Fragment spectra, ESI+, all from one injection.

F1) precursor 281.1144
BIG PEAKS, >33%: m/z 120.0809 [C8H10N+]; 166.0865 [C9H12NO2+]; 235.1079 [C12H15N2O3+]
MID-SIZE PEAKS, 8-33%: m/z 70.0291 [C3H4NO+]; 74.0240; 136.0620; 162.0413; 281.1145 [C13H17N2O5+ (precursor)]
SMALL PEAKS, <8%: m/z 189.1021; 218.0819
Interpretation: Formula C13H16N2O5, ion [M+H]+. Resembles Asp-Phe (NC(CC(=O)O)C(O)=NC(Cc1ccccc1)C(=O)O) but not peak for peak; possibly an isomer. Compound class: Carboxylic acids and derivatives. Elutes at 198 s.

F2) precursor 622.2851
BIG PEAKS, >33%: m/z 70.0655 [C4H8N+]; 187.1079 [C8H15N2O3+]
MID-SIZE PEAKS, 8-33%: m/z 165.1024 [C9H13N2O+]; 333.1573; 454.2329
SMALL PEAKS, <8%: m/z 266.1143; 357.1781 [C15H25N4O6+]; 379.1612; 408.1884; 436.1810
Interpretation: C27H40N7O10+; most likely C27H39N7O10 as [M+H]+. No structure assigned. Class: Polypeptides. Confidence 0.90. Elutes at 233 s.
Candidates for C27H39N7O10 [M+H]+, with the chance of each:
- CC(NC(=O)C1CCCN1C(=O)CNC(=O)C1CC(O)CN1C(=O)C1CCCN1C(=O)CNC(=O)C1CCC(=O)N1)C(=O)O (in silico): 0.18
- none of these: 0.82

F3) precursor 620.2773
BIG PEAKS, >33%: m/z 84.0446 [C4H6NO+]; 86.0966 [C5H12N+]; 102.0551 [C4H8NO2+]; 130.0501 [C5H8NO3+]; 148.0607 [C5H10NO4+]; 197.1285 [C10H17N2O2+]; 241.0822 [C10H13N2O5+]; 259.0930 [C10H15N2O6+]
MID-SIZE PEAKS, 8-33%: m/z 142.1228 [C8H16NO+]; 215.1394 [C10H19N2O3+]
Interpretation: C25H42N5O13+; most likely C25H41N5O13 as [M+H]+. No structure assigned. Class: Polypeptides. Confidence 0.98. Elutes at 98 s.
Candidates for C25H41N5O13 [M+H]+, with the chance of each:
- CC(C)CC(N)C(=O)NC(C(=O)NC(CCC(=O)O)C(=O)NC(CCC(=O)O)C(=O)NC(CCC(=O)O)C(=O)O)C(C)O (in silico): 0.09
- CCC(C)C(N)C(=O)NC(C(=O)NC(CCC(=O)O)C(=O)NC(CCC(=O)O)C(=O)NC(CCC(=O)O)C(=O)O)C(C)O (in silico): 0.04
- none of these: 0.87

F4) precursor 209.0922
BIG PEAKS, >33%: m/z 70.0655 [C4H8N+]; 181.0973 [C9H13N2O2+]; 209.0924 [C10H13N2O3+ (precursor)]
MID-SIZE PEAKS, 8-33%: m/z 84.0446 [C4H6NO+]
SMALL PEAKS, <8%: m/z 84.0807; 86.0964; 110.0711; 125.0708; 145.0684; 153.1024
Interpretation: Ion formula C10H13N2O3+; adduct and structure open. Class: Carboxylic acids and derivatives. Confidence 1.00. Elutes at 127 s.
Candidates, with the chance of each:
- 1,7-diazatricyclo[7.3.0.03,7]dodecane-2,6,8-trione, O=C1C2CCC(=O)N2C(=O)C2CCCN12 as [M+H]+: 0.21
- Cyclo(Pro-Glu), O=C(O)CCC1NC(=O)C2CCCN2C1=O as [M+H-H2O]+: 0.10
- PyroGlu-Pro, O=C1CCC(C(=O)N2CCCC2C(=O)O)N1 as [M+H-H2O]+: 0.06
- none of these: 0.63

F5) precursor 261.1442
BIG PEAKS, >33%: m/z 86.0966 [C5H12N+]
MID-SIZE PEAKS, 8-33%: m/z 132.1019; 148.0605 [C5H10NO4+]; 197.0921; 261.1441 [C11H21N2O5+ (precursor)]
SMALL PEAKS, <8%: m/z 70.0655 [C4H8N+]; 84.0446 [C4H6NO+]; 84.0809 [C5H10N+]; 197.1287; 243.1340 [C11H19N2O4+]
Interpretation: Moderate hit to Leu-Glu, OC(=O)CCC(NC(=O)C(N)CC(C)C)C(=O)O; C11H20N2O5 as [M+H]+. The formula is firmer than the structure. Could also be Isoleucylglutamate (CCC(C)C(N)C(=O)NC(CCC(=O)O)C(=O)O). Belongs to Organic acids and derivatives / Carboxylic acids and derivatives. Elutes at 77 s.

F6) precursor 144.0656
BIG PEAKS, >33%: m/z 84.0446 [C4H6NO+]
MID-SIZE PEAKS, 8-33%: m/z 98.0601 [C5H8NO+]; 144.0656 [C6H10NO3+ (precursor)]
SMALL PEAKS, <8%: m/z 56.0500; 70.0655; 103.0543; 116.0707 [C5H10NO2+]
Interpretation: Ion formula C6H10NO3+; adduct and structure open. Confidence 0.99. Elutes at 96 s.
Candidates, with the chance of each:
- Methyl L-pyroglutamate, COC(=O)C1CCC(O)=N1 as [M+H]+: 0.10
- Glutamic acid gamma methyl ester, COC(=O)CCC(N)C(=O)O as [M+H-H2O]+: 0.06
- none of these: 0.84

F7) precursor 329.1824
BIG PEAKS, >33%: m/z 70.0655 [C4H8N+]; 72.0811 [C4H10N+]; 116.0707 [C5H10NO2+]; 127.0867 [C6H11N2O+]; 155.0816 [C7H11N2O2+]; 186.1239 [C8H16N3O2+]
MID-SIZE PEAKS, 8-33%: m/z 141.1023 [C7H13N2O+]; 169.0973 [C8H13N2O2+]; 173.0922 [C7H13N2O3+]; 214.1187 [C9H16N3O3+]
Interpretation: C14H25N4O5+; most likely C14H24N4O5 as [M+H]+. No structure assigned. Class: Carboxylic acids and derivatives. Confidence 1.00. Elutes at 89 s.
Candidates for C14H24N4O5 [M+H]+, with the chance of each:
- Asn-Val-Pro, CC(C)C(NC(=O)C(N)CC(N)=O)C(=O)N1CCCC1C(=O)O: 0.35
- none of these: 0.65

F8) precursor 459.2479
BIG PEAKS, >33%: m/z 70.0655 [C4H8N+]; 217.1185 [C9H17N2O4+]
MID-SIZE PEAKS, 8-33%: m/z 86.0966 [C5H12N+]; 215.1394 [C10H19N2O3+]; 245.1129 [C10H17N2O5+]
SMALL PEAKS, <8%: m/z 72.0811 [C4H10N+]; 129.0660 [C5H9N2O2+]; 197.1278 [C10H17N2O2+]; 199.1077 [C9H15N2O3+]; 231.0971
Interpretation: Ion formula C20H35N4O8+; adduct and structure open. Class: Polypeptides. Confidence 0.99. Elutes at 151 s.

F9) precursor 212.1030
BIG PEAKS, >33%: m/z 195.0765 [C9H11N2O3+]
MID-SIZE PEAKS, 8-33%: m/z 125.0710 [C6H9N2O+]; 153.0659 [C7H9N2O2+]; 212.1029 [C9H14N3O3+ (precursor)]
SMALL PEAKS, <8%: m/z 70.0654; 120.0809; 166.0978
Interpretation: C9H14N3O3+; most likely C9H13N3O3 as [M+H]+. No structure assigned. Class: Carboxylic acids and derivatives. Confidence 0.94. Elutes at 90 s.
Candidates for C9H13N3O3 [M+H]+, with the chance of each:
- NC(=O)CC1NC(=O)C2CCCN2C1=O (in silico): 0.21
- none of these: 0.79

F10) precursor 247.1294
BIG PEAKS, >33%: m/z 70.0291 [C3H4NO+]; 86.0966 [C5H12N+]; 104.0529; 116.0707 [C5H10NO2+]; 132.1020 [C6H14NO2+]; 183.1130 [C9H15N2O2+]; 201.1234 [C9H17N2O3+]
MID-SIZE PEAKS, 8-33%: m/z 56.0500 [C3H6N+]; 181.0610 [C8H9N2O3+]; 247.1294 [C10H19N2O5+ (precursor)]
Interpretation: C10H19N2O5+; most likely C10H18N2O5 as [M+H]+. No structure assigned. Confidence 0.93. Elutes at 126 s.
Candidates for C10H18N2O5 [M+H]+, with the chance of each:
- beta-Aspartylleucine, CC(C)CC(NC(=O)CC(N)C(=O)O)C(=O)O: 0.43
- Asp-Ile, CCC(C)C(NC(=O)C(N)CC(=O)O)C(=O)O: 0.03
- none of these: 0.54

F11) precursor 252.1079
BIG PEAKS, >33%: m/z 89.0598 [C4H9O2+]; 91.0390 [C3H7O3+]; 117.0547 [C5H9O3+]; 135.0652 [C5H11O4+]
MID-SIZE PEAKS, 8-33%: m/z 63.0445 [C2H7O2+]; 145.0496 [C6H9O4+]; 163.0602 [C6H11O5+]
SMALL PEAKS, <8%: m/z 189.0758; 217.0709 [C9H13O6+]; 252.1069 [C9H18NO7+ (precursor)]
Interpretation: Ion formula C9H18NO7+; adduct and structure open. Class: Carboxylic acids and derivatives. Confidence 1.00. Elutes at 293 s.

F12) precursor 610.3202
BIG PEAKS, >33%: m/z 70.0655 [C4H8N+]; 127.0867 [C6H11N2O+]; 155.0817 [C7H11N2O2+]
MID-SIZE PEAKS, 8-33%: m/z 86.0602 [C4H8NO+]; 171.0767 [C7H11N2O3+]; 183.1493 [C10H19N2O+]; 286.1766 [C13H24N3O4+]
SMALL PEAKS, <8%: m/z 86.0965 [C5H12N+]; 211.1444 [C11H19N2O2+]; 353.2190 [C17H29N4O4+]
Interpretation: C27H44N7O9+; most likely C27H43N7O9 as [M+H]+. No structure assigned. Class: Polypeptides. Confidence 0.93. Elutes at 189 s.
Candidates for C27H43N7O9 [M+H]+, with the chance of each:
- CC(C)CC(NC(=O)C1CCCN1C(=O)CNC(=O)C1CC(O)CN1C(=O)C1CCCN1C(=O)CN)C(=O)NCC(=O)O (in silico): 0.18
- none of these: 0.82

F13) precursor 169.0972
BIG PEAKS, >33%: m/z 70.0655 [C4H8N+]; 169.0973 [C8H13N2O2+ (precursor)]
MID-SIZE PEAKS, 8-33%: m/z 98.0601 [C5H8NO+]; 121.0843
SMALL PEAKS, <8%: m/z 72.0447 [C3H6NO+]; 96.0808; 109.0648; 123.0911; 141.1023 [C7H13N2O+]; 152.0708
Interpretation: Ion formula C8H13N2O2+; adduct and structure open. Class: Carboxylic acids and derivatives. Confidence 1.00. Elutes at 98 s.

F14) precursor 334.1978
BIG PEAKS, >33%: m/z 86.0966 [C5H12N+]; 187.1443 [C9H19N2O2+]
MID-SIZE PEAKS, 8-33%: m/z 74.0604 [C3H8NO+]; 101.0711 [C4H9N2O+]; 201.1235 [C9H17N2O3+]; 215.1393 [C10H19N2O3+]
SMALL PEAKS, <8%: m/z 70.0655 [C4H8N+]; 142.1229 [C8H16NO+]; 173.1285 [C8H17N2O2+]; 316.1869 [C14H26N3O5+]
Interpretation: C14H28N3O6+; most likely C14H27N3O6 as [M+H]+. No structure assigned. Class: Polypeptides. Confidence 0.98. Elutes at 90 s.
Candidates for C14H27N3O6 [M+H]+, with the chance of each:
- Thr-Leu-Thr, CC(C)CC(NC(=O)C(N)C(C)O)C(=O)NC(C(=O)O)C(C)O: 0.19
- Thr-Ile-Thr, CCC(C)C(NC(=O)C(N)C(C)O)C(=O)NC(C(=O)O)C(C)O: 0.11
- none of these: 0.70

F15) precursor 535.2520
BIG PEAKS, >33%: m/z 86.0603 [C4H8NO+]; 143.0819 [C6H11N2O2+]; 171.0765 [C7H11N2O3+]; 242.1140 [C10H16N3O4+]; 331.1615 [C13H23N4O6+]
MID-SIZE PEAKS, 8-33%: m/z 70.0655 [C4H8N+]; 120.0809 [C8H10N+]; 129.0661 [C5H9N2O2+]; 161.0922 [C6H13N2O3+]; 177.1024 [C10H13N2O+]
Interpretation: C24H35N6O8+; most likely C24H34N6O8 as [M+H]+. No structure assigned. Class: Carboxylic acids and derivatives. Confidence 0.98. Elutes at 218 s.
Candidates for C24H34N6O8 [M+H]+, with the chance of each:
- CC(NC(=O)C(C)NC(=O)CNC(=O)C1CC(O)CN1C(=O)C(Cc1ccccc1)NC(=O)CN)C(=O)O (in silico): 0.19
- none of these: 0.81

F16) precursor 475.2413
BIG PEAKS, >33%: m/z 70.0655 [C4H8N+]; 72.0811 [C4H10N+]; 86.0966 [C5H12N+]; 201.1232 [C9H17N2O3+]
MID-SIZE PEAKS, 8-33%: m/z 102.0550 [C4H8NO2+]; 132.1018 [C6H14NO2+]; 215.1030 [C9H15N2O4+]; 229.1186 [C10H17N2O4+]; 243.1346 [C11H19N2O4+]; 247.1284 [C10H19N2O5+]
Interpretation: C20H35N4O9+; most likely C20H34N4O9 as [M+H]+. No structure assigned. Class: Polypeptides. Confidence 0.98. Elutes at 213 s.

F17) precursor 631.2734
BIG PEAKS, >33%: m/z 70.0655 [C4H8N+]; 166.0534 [C5H12NO3S+]; 199.1079 [C9H15N2O3+]; 263.1064
MID-SIZE PEAKS, 8-33%: m/z 84.0810 [C5H10N+]; 129.1023 [C6H13N2O+]
SMALL PEAKS, <8%: m/z 181.0971 [C9H13N2O2+]; 209.0922 [C10H13N2O3+]; 222.1237 [C11H16N3O2+]; 240.1346 [C11H18N3O3+]
Interpretation: C26H43N6O10S+; most likely C26H42N6O10S as [M+H]+. No structure assigned. Confidence 0.95. Elutes at 86 s.
Candidates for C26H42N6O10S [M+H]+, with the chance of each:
- CS(=O)CCC(NC(=O)C1CCCN1C(=O)C(CCC(=O)O)NC(=O)C(CCCCN)NC(=O)C1CCC(=O)N1)C(=O)O (in silico): 0.21
- none of these: 0.79

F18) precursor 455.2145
BIG PEAKS, >33%: m/z 70.0655 [C4H8N+]; 215.1393 [C10H19N2O3+]
MID-SIZE PEAKS, 8-33%: m/z 84.0446 [C4H6NO+]
SMALL PEAKS, <8%: m/z 72.0812 [C4H10N+]; 102.0552 [C4H8NO2+]; 169.1339 [C9H17N2O+]; 181.0974 [C9H13N2O2+]; 183.1132 [C9H15N2O2+]; 209.0924; 229.1186 [C10H17N2O4+]
Interpretation: Ion formula C20H31N4O8+; adduct and structure open. Confidence 0.96. Elutes at 40 s.

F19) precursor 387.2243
BIG PEAKS, >33%: m/z 70.0655 [C4H8N+]; 229.1550 [C11H21N2O3+]
MID-SIZE PEAKS, 8-33%: m/z 72.0812 [C4H10N+]; 86.0966 [C5H12N+]; 127.0867 [C6H11N2O+]
SMALL PEAKS, <8%: m/z 74.0604 [C3H8NO+]; 131.0817 [C5H11N2O2+]; 155.0816 [C7H11N2O2+]; 185.1656 [C10H21N2O+]; 286.1760 [C13H24N3O4+]
Interpretation: C17H31N4O6+; most likely C17H30N4O6 as [M+H]+. No structure assigned. Class: Polypeptides. Confidence 1.00. Elutes at 174 s.
Candidates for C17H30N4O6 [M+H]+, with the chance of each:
- CCC(C)C(NC(=O)C1CCCN1C(=O)CNC(=O)C(N)C(C)O)C(=O)O (in silico): 0.08
- CC(C)CC(NC(=O)C1CCCN1C(=O)CNC(=O)C(N)C(C)O)C(=O)O (in silico): 0.05
- none of these: 0.87

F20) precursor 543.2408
BIG PEAKS, >33%: m/z 70.0655 [C4H8N+]; 127.0868 [C6H11N2O+]; 187.1080 [C8H15N2O3+]; 357.1776 [C15H25N4O6+]
MID-SIZE PEAKS, 8-33%: m/z 86.0603 [C4H8NO+]; 143.0818 [C6H11N2O2+]; 155.0818 [C7H11N2O2+]; 171.0766 [C7H11N2O3+]; 244.1296 [C10H18N3O4+]
SMALL PEAKS, <8%: m/z 159.0765 [C6H11N2O3+]
Interpretation: C22H35N6O10+; most likely C22H34N6O10 as [M+H]+. No structure assigned. Confidence 0.95. Elutes at 85 s.

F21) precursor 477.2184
BIG PEAKS, >33%: m/z 140.0707 [C7H10NO2+]; 183.1129 [C9H15N2O2+]; 203.1027 [C8H15N2O4+]; 229.1185 [C10H17N2O4+]; 231.0978 [C9H15N2O5+]
MID-SIZE PEAKS, 8-33%: m/z 72.0811 [C4H10N+]; 74.0604 [C3H8NO+]; 84.0445 [C4H6NO+]; 102.0551 [C4H8NO2+]; 118.0863 [C5H12NO2+]
Interpretation: C19H33N4O10+; most likely C19H32N4O10 as [M+H]+. No structure assigned. Class: Polypeptides. Confidence 1.00. Elutes at 97 s.
Candidates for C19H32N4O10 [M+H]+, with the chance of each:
- CC(C)C(NC(=O)C(CCC(=O)O)NC(=O)C(CCC(=O)O)NC(=O)C(N)C(C)O)C(=O)O (in silico): 0.16
- none of these: 0.84

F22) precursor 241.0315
BIG PEAKS, >33%: m/z 74.0239 [C2H4NO2+]; 120.0114 [C3H6NO2S+]; 122.0270 [C3H8NO2S+]; 151.9835 [C3H6NO2S2+]; 241.0312 [C6H13N2O4S2+ (precursor)]
MID-SIZE PEAKS, 8-33%: m/z 74.0062 [C2H4NS+]; 153.9991 [C3H8NO2S2+]; 195.0256 [C5H11N2O2S2+]
SMALL PEAKS, <8%: m/z 70.0655; 177.9991 [C5H8NO2S2+]
Interpretation: Level 2: Cystine | C6H12N2O4S2 | [M+H]+ | NC(CSSCC(N)C(=O)O)C(=O)O. Compound class: Carboxylic acids and derivatives. Elutes at 64 s.

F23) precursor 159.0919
BIG PEAKS, >33%: m/z 132.0809 [C9H10N+]; 159.0919 [C10H11N2+ (precursor)]
MID-SIZE PEAKS, 8-33%: m/z 130.0653 [C9H8N+]; 142.0653 [C10H8N+]
SMALL PEAKS, <8%: m/z 71.0496; 99.0442; 115.0543; 117.0574; 117.9598; 118.0657
Interpretation: C10H11N2+; most likely C10H10N2 as [M+H]+. No structure assigned. Confidence 0.81. Elutes at 160 s.
Candidates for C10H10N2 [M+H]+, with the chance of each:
- 1,2,3,4-tetrahydropyrrolo[2,3-b]indole, c1ccc2c3c([nH]c2c1)NCC3: 0.15
- none of these: 0.85

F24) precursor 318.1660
BIG PEAKS, >33%: m/z 86.0966 [C5H12N+]; 132.1020 [C6H14NO2+]; 143.1181 [C7H15N2O+]; 159.1130 [C7H15N2O2+]; 173.1287 [C8H17N2O2+]; 189.1234 [C8H17N2O3+]
MID-SIZE PEAKS, 8-33%: m/z 72.0811 [C4H10N+]; 159.0766 [C6H11N2O3+]; 187.0715 [C7H11N2O4+]; 201.1234 [C9H17N2O3+]
Interpretation: C13H24N3O6+; most likely C13H23N3O6 as [M+H]+. No structure assigned. Confidence 0.98. Elutes at 163 s.

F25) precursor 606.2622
BIG PEAKS, >33%: m/z 74.0604 [C3H8NO+]; 140.0706 [C7H10NO2+]; 203.1027 [C8H15N2O4+]; 217.0820 [C8H13N2O5+]; 231.0979 [C9H15N2O5+]; 245.0773 [C9H13N2O6+]
MID-SIZE PEAKS, 8-33%: m/z 84.0446 [C4H6NO+]; 181.0608 [C8H9N2O3+]; 243.1342 [C11H19N2O4+]; 346.1235 [C13H20N3O8+]
Interpretation: C24H40N5O13+; most likely C24H39N5O13 as [M+H]+. No structure assigned. Class: Carboxylic acids and derivatives. Confidence 0.97. Elutes at 202 s.

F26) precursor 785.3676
BIG PEAKS, >33%: m/z 70.0656 [C4H8N+]
MID-SIZE PEAKS, 8-33%: m/z 86.0965 [C5H12N+]; 98.0601 [C5H8NO+]; 102.0551 [C4H8NO2+]; 195.1127 [C10H15N2O2+]; 199.1081 [C9H15N2O3+]; 227.1015 [C8H13N5O3+•]; 296.1256; 324.1566
SMALL PEAKS, <8%: m/z 133.0610 [C4H9N2O3+]
Interpretation: C33H53N8O14+; most likely C33H52N8O14 as [M+H]+. No structure assigned. Class: Polypeptides. Confidence 0.95. Elutes at 242 s.
Candidates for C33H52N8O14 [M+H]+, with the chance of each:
- CC(C)CC(NC(=O)C(CCC(=O)O)NC(=O)C1CCCN1C(=O)C1CCCN1C(=O)C(CO)NC(=O)C(N)CCC(=O)O)C(=O)NC(CC(N)=O)C(=O)O (in silico): 0.10
- CCC(C)C(NC(=O)C(CCC(=O)O)NC(=O)C1CCCN1C(=O)C1CCCN1C(=O)C(CO)NC(=O)C(N)CCC(=O)O)C(=O)NC(CC(N)=O)C(=O)O (in silico): 0.04
- none of these: 0.86

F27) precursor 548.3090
BIG PEAKS, >33%: m/z 70.0655 [C4H8N+]; 183.1494 [C10H19N2O+]; 211.1444 [C11H19N2O2+]; 286.1765 [C13H24N3O4+]
MID-SIZE PEAKS, 8-33%: m/z 86.0966 [C5H12N+]; 136.0758 [C8H10NO+]; 189.1235 [C8H17N2O3+]; 235.1445 [C13H19N2O2+]
SMALL PEAKS, <8%: m/z 72.0811 [C4H10N+]; 263.1394
Interpretation: Ion formula C27H42N5O7+; adduct and structure open. Class: Polypeptides. Confidence 1.00. Elutes at 291 s.

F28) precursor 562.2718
BIG PEAKS, >33%: m/z 72.0811 [C4H10N+]; 86.0966 [C5H12N+]; 197.1286 [C10H17N2O2+]
MID-SIZE PEAKS, 8-33%: m/z 142.1228 [C8H16NO+]; 173.1285 [C8H17N2O2+]; 187.1443 [C9H19N2O2+]; 215.1030 [C9H15N2O4+]; 215.1384 [C10H19N2O3+]; 249.0717 [C8H13N2O7+]; 296.1966 [C15H26N3O3+]
Interpretation: C23H40N5O11+; most likely C23H39N5O11 as [M+H]+. No structure assigned. Class: Carboxylic acids and derivatives. Confidence 0.99. Elutes at 168 s.
Candidates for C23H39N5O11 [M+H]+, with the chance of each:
- CCC(C)C(N)C(=O)NC(C(=O)NC(C(=O)NC(CC(=O)O)C(=O)NC(CC(=O)O)C(=O)O)C(C)C)C(C)O (in silico): 0.17
- none of these: 0.83

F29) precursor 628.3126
BIG PEAKS, >33%: m/z 56.0501 [C3H6N+]; 70.0655 [C4H8N+]; 84.0811 [C5H10N+]; 104.0529 [C4H10NS+]; 129.1022 [C6H13N2O+]; 147.1129 [C6H15N2O2+]; 244.1658 [C11H22N3O3+]; 314.1179
MID-SIZE PEAKS, 8-33%: m/z 130.0863 [C6H12NO2+]; 226.1554 [C11H20N3O2+]
Interpretation: Ion formula C27H46N7O8S+; adduct and structure open. Class: Polypeptides. Confidence 0.91. Elutes at 140 s.

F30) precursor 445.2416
BIG PEAKS, >33%: m/z 70.0655 [C4H8N+]; 84.0810 [C5H10N+]; 127.0868 [C6H11N2O+]; 129.1023 [C6H13N2O+]
MID-SIZE PEAKS, 8-33%: m/z 86.0603 [C4H8NO+]; 145.0973 [C6H13N2O2+]; 155.0818 [C7H11N2O2+]; 186.1239 [C8H16N3O2+]; 299.1715 [C13H23N4O4+]; 445.2409 [C18H33N6O7+ (precursor)]
Interpretation: C18H33N6O7+; most likely C18H32N6O7 as [M+H]+. No structure assigned. Class: Polypeptides. Confidence 0.91. Elutes at 58 s.

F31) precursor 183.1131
BIG PEAKS, >33%: m/z 72.0811 [C4H10N+]; 84.0446 [C4H6NO+]; 113.9638; 138.0914 [C8H12NO+]; 183.1131 [C9H15N2O2+ (precursor)]
MID-SIZE PEAKS, 8-33%: m/z 131.9742; 141.9587; 155.1179 [C8H15N2O+]; 159.9687; 165.1024 [C9H13N2O+]
Interpretation: Ion formula C9H15N2O2+; adduct and structure open. Class: Carboxylic acids and derivatives. Possibly formed in the source. Confidence 0.97. Elutes at 168 s.

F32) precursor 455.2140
BIG PEAKS, >33%: m/z 70.0655 [C4H8N+]; 215.1394 [C10H19N2O3+]; 216.1427
MID-SIZE PEAKS, 8-33%: m/z 71.0688; 84.0446 [C4H6NO+]
SMALL PEAKS, <8%: m/z 86.0966; 169.1337 [C9H17N2O+]; 170.1375; 195.0766; 229.1551
Interpretation: Ion formula C20H31N4O8+; adduct and structure open. Class: Polypeptides. Confidence 0.98. Elutes at 265 s.

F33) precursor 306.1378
BIG PEAKS, >33%: m/z 121.1013 [C9H13+]; 122.0271 [C3H8NO2S+]; 288.1268 [C13H22NO4S+]
MID-SIZE PEAKS, 8-33%: m/z 70.0655 [C4H8N+]; 86.0966 [C5H12N+]; 93.0701 [C7H9+]; 132.0115 [C4H6NO2S+]; 148.0428 [C5H10NO2S+]; 149.0963 [C10H13O+]; 167.1069 [C10H15O2+]
Interpretation: C13H24NO5S+; most likely C13H23NO5S as [M+H]+. No structure assigned. Class: Carboxylic acids and derivatives. Confidence 0.96. Elutes at 309 s.
Candidates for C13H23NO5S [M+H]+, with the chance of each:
- NC(CSC(CC=O)CCCCCCC(=O)O)C(=O)O (in silico): 0.10
- O=C(O)CCCCCCCCC(=O)NC(CS)C(=O)O (in silico): 0.03
- none of these: 0.87

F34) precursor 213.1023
BIG PEAKS, >33%: m/z 195.0919 [C13H11N2+]; 213.1024 [C13H13N2O+ (precursor)]
MID-SIZE PEAKS, 8-33%: m/z 72.0811; 86.0966
SMALL PEAKS, <8%: m/z 70.0656; 185.1651
Interpretation: C13H13N2O+; most likely C13H12N2O as [M+H]+. No structure assigned. Confidence 0.98. Elutes at 285 s.
Candidates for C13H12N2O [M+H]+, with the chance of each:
- Cordysinin C, CC(O)c1nccc2c1[nH]c1ccccc12: 0.17
- 2-(9H-beta-Carbolin-1-yl)ethanol, OCCc1nccc2c1[nH]c1ccccc12: 0.05
- 1-(9H-pyrido[3,4-b]indol-3-yl)ethanol, CC(O)c1cc2c(cn1)[nH]c1ccccc12: 0.03
- none of these: 0.75

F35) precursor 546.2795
BIG PEAKS, >33%: m/z 86.0966 [C5H12N+]
MID-SIZE PEAKS, 8-33%: m/z 72.0811 [C4H10N+]; 148.0605 [C5H10NO4+]; 159.0766 [C6H11N2O3+]; 185.1650 [C10H21N2O+]; 187.0715 [C7H11N2O4+]; 247.1292 [C10H19N2O5+]; 300.1556 [C13H22N3O5+]
SMALL PEAKS, <8%: m/z 70.0655 [C4H8N+]; 141.0657 [C6H9N2O2+]
Interpretation: C23H40N5O10+; most likely C23H39N5O10 as [M+H]+. No structure assigned. Class: Carboxylic acids and derivatives. Confidence 0.98. Elutes at 181 s.
Candidates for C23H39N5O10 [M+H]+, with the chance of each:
- CCC(C)C(NC(=O)C(CCC(=O)O)NC(=O)CN)C(=O)NC(C(=O)NC(CCC(=O)O)C(=O)O)C(C)C (in silico): 0.13
- none of these: 0.87

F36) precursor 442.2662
BIG PEAKS, >33%: m/z 70.0655 [C4H8N+]; 230.1138 [C9H16N3O4+]
MID-SIZE PEAKS, 8-33%: m/z 86.0966 [C5H12N+]; 133.0608 [C4H9N2O3+]; 185.1650 [C10H21N2O+]; 213.0871 [C9H13N2O4+]
SMALL PEAKS, <8%: m/z 72.0811; 84.0810; 116.0707; 213.1597
Interpretation: C20H36N5O6+; most likely C20H35N5O6 as [M+H]+. No structure assigned. Confidence 1.00. Elutes at 104 s.
Candidates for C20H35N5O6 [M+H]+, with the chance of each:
- CC(C)CC(N)C(=O)NC(C(=O)N1CCCC1C(=O)NC(CC(N)=O)C(=O)O)C(C)C (in silico): 0.07
- CCC(C)C(N)C(=O)NC(C(=O)N1CCCC1C(=O)NC(CC(N)=O)C(=O)O)C(C)C (in silico): 0.04
- none of these: 0.89

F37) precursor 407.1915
BIG PEAKS, >33%: m/z 86.0602 [C4H8NO+]; 120.0809 [C8H10N+]; 260.1243 [C10H18N3O5+]
MID-SIZE PEAKS, 8-33%: m/z 86.0967 [C5H12N+]; 143.0818 [C6H11N2O2+]; 147.0766 [C5H11N2O3+]; 171.0766 [C7H11N2O3+]; 233.1287 [C13H17N2O2+]; 261.1239 [C14H17N2O3+]; 407.1897 [C19H27N4O6+ (precursor)]
Interpretation: C19H27N4O6+; most likely C19H26N4O6 as [M+H]+. No structure assigned. Class: Carboxylic acids and derivatives. Confidence 0.93. Elutes at 170 s.

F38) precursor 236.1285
BIG PEAKS, >33%: m/z 190.1228 [C12H16NO+]
MID-SIZE PEAKS, 8-33%: m/z 119.0731; 172.1123 [C12H14N+]; 236.1284 [C13H18NO3+ (precursor)]
SMALL PEAKS, <8%: m/z 70.0655 [C4H8N+]; 86.0967; 87.0681; 91.0543; 120.0808 [C8H10N+]; 174.0586
Interpretation: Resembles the [M+H]+ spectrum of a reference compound (O=C(O)C(Cc1ccccc1)NCC(O)C(O)CO, m/z 270.1336); the precursor differs by -H2O2. Likely C13H17NO3, observed as [M+H]+. The scaffold is a hypothesis. Elutes at 158 s.

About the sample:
Organism or sample type: Bacteroides thetaiotaomicron
Mass spectrometer: Q Exactive
Extract: C18 SPE, methanol-water (1:1)
Strain: VPI-5482
Treatment: Pickles extract
Time: 72 h
Medium: PSB
Method: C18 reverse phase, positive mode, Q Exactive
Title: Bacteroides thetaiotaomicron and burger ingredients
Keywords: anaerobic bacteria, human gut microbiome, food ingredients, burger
